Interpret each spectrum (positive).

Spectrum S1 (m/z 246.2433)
picco 70.066: 4.3,
picco 88.077: 14.1,
picco 102.091: 4.3,
picco 106.086: 15.0,
picco 124.088: 2.4,
picco 202.216: 6.5 [C12H28NO+ (C2H4O lost)],
picco 228.233: 23.2 [C14H30NO+ (H2O lost)],
picco 229.235: 2.3,
picco 246.243: 100.0 [C14H32NO2+ precursor]
Call: The ion is C14H32NO2+. Class: Fatty Acyls. Retention time: 623 s.

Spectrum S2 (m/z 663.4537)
picco 311.293: 2.3,
picco 383.143: 6.3 [C22H24O4P+],
picco 439.204: 26.9 [C26H32O4P+],
picco 440.200: 7.7,
picco 495.144: 2.2,
picco 495.266: 100.0 [C30H40O4P+],
picco 496.272: 31.0,
picco 497.275: 8.6,
picco 551.329: 66.3 [C34H48O4P+],
picco 552.333: 20.5,
picco 553.328: 3.8,
picco 607.392: 34.3 [C38H56O4P+ (C4H8 lost)],
picco 608.395: 11.0,
picco 609.401: 2.9,
picco 663.451: 12.3 [C42H64O4P+ precursor]
Call: Putatively Tris(2,4-di-tert-butylphenyl)phosphate (C42H63O4P, [M+H]+): c1(C(C)(C)C)ccc(OP(=O)(Oc2ccc(C(C)(C)C)cc2C(C)(C)C)Oc2ccc(C(C)(C)C)cc2C(C)(C)C)c(C(C)(C)C)c1. Belongs to Organic acids and derivatives / Organic phosphoric acids and derivatives. Retention time: 788 s.

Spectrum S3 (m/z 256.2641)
picco 88.075: 11.5 [C4H10NO+],
picco 95.086: 2.7 [C7H11+],
picco 100.077: 2.8,
picco 102.093: 8.7,
picco 109.101: 3.5 [C8H13+],
picco 144.139: 2.7 [C8H18NO+],
picco 172.171: 4.8,
picco 200.201: 2.9 [C12H26NO+ (C4H8 lost)],
picco 256.264: 100.0 [C16H34NO+ precursor]
Call: C16H34NO+; most likely C16H33NO as [M+H]+. No structure assigned. Class: Fatty Acyls. Retention time: 662 s.
Chance of each structure for C16H33NO [M+H]+: N-hexyldecanamide, CCCCCCCCCC(=O)NCCCCCC, p=35%; Palmitamide, CCCCCCCCCCCCCCCC(N)=O, p=4%; not listed, p=61%

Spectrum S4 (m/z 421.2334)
picco 141.090: 15.1 [C6H14NaO2+],
picco 146.983: 56.4 [C2H5NaO4P+],
picco 203.044: 12.3 [C6H13NaO4P+],
picco 221.055: 49.3 [C6H15NaO5P+],
picco 222.059: 5.5,
picco 321.143: 86.2 [C12H27NaO6P+],
picco 322.144: 10.0,
picco 421.235: 100.0 [C18H39NaO7P+ precursor]
Call: C18H39NaO7P+; most likely C18H39O7P as [M+Na]+. No structure assigned. Class: Organic phosphoric acids and derivatives. Retention time: 647 s.
Chance of each structure for C18H39O7P [M+Na]+: Tri(butoxyethyl)phosphate, CCCCOCCOP(=O)(OCCOCCCC)OCCOCCCC, p=11%; not listed, p=89%

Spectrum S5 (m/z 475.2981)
picco 147.117: 1.7,
picco 175.014: 2.8,
picco 250.994: 1.0,
picco 251.047: 100.0 [C12H12O4P+],
picco 252.050: 12.5,
picco 253.051: 1.8,
picco 269.061: 3.8,
picco 307.054: 1.2,
picco 307.110: 88.8 [C16H20O4P+],
picco 308.114: 13.9,
picco 309.116: 1.8,
picco 325.120: 2.3,
picco 363.171: 72.6 [C20H28O4P+],
picco 364.175: 20.6,
picco 381.188: 1.1,
picco 419.231: 10.9,
picco 420.241: 1.5,
picco 473.343: 2.1
Call: C28H44O4P+; most likely C28H43O4P as [M+H]+. No structure assigned. Class: Organic phosphoric acids and derivatives. Retention time: 717 s.
Chance of each structure for C28H43O4P [M+H]+: bis(2,4-ditert-butylphenyl) hydrogen phosphate, CC(C)(C)c1ccc(OP(=O)(O)Oc2ccc(C(C)(C)C)cc2C(C)(C)C)c(C(C)(C)C)c1, p=30%; bis(2,6-ditert-butylphenyl) hydrogen phosphate, CC(C)(C)c1cccc(C(C)(C)C)c1OP(=O)(O)Oc1c(C(C)(C)C)cccc1C(C)(C)C, p=7%; CC(C)(C)CC(C)(C)c1ccc(OP(=O)(O)Oc2ccc(C(C)(C)CC(C)(C)C)cc2)cc1, p=4%; bis(3,5-ditert-butylphenyl) hydrogen phosphate, CC(C)(C)c1cc(OP(=O)(O)Oc2cc(C(C)(C)C)cc(C(C)(C)C)c2)cc(C(C)(C)C)c1, p=3%; not listed, p=56%

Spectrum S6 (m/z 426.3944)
picco 71.086: 4.2 [C5H11+],
picco 85.102: 11.0 [C6H13+],
picco 121.102: 8.1 [C9H13+],
picco 138.128: 49.5 [C9H16N+],
picco 139.130: 4.6,
picco 166.123: 55.8 [C10H16NO+],
picco 167.128: 5.1,
picco 184.132: 31.4 [C10H18NO2+],
picco 240.269: 24.7 [C16H34N+],
picco 241.269: 5.3,
picco 242.285: 100.0 [C16H36N+],
picco 243.291: 12.2,
picco 380.390: 21.8 [C25H50NO+ (CH2O2 lost)],
picco 381.388: 8.8,
picco 408.385: 23.2 [C26H50NO2+ (H2O lost)]
Call: C26H52NO3+; most likely C26H51NO3 as [M+H]+. No structure assigned. Class: Fatty Acyls. Retention time: 673 s.
Chance of each structure for C26H51NO3 [M+H]+: CCCCCCCCCCCCCCCCNC(=O)CCCCCCCCC(=O)O (in silico), p=18%; not listed, p=82%

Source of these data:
Acquired on: maXis
Run type: blank
Dataset: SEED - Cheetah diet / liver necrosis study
Tags: cheetah, liver, diet, food, fecal
Accession: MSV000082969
